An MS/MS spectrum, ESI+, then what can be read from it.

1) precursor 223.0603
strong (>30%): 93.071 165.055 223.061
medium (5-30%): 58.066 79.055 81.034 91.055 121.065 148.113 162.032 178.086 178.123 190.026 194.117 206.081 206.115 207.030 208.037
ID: C11H11O5+; most likely C11H10O5 as [M+H]+. No structure assigned. (p = 0.93). tR 8.6 min.
Fragment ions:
- m/z 223.061 precursor
- m/z 208.037 C10H8O5+•
- m/z 207.030 C10H7O5+
- m/z 190.026 C10H6O4+•
- m/z 165.055 C9H9O3+
- m/z 162.032 C9H6O3+•
- m/z 121.065 C8H9O+
- m/z 93.071 C7H9+
- m/z 91.055 C7H7+
- m/z 81.034 C5H5O+
- m/z 79.055 C6H7+

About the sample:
Sample origin: Cyrtopodium glutiniferum
MS platform: Q Exactive Plus
Preparation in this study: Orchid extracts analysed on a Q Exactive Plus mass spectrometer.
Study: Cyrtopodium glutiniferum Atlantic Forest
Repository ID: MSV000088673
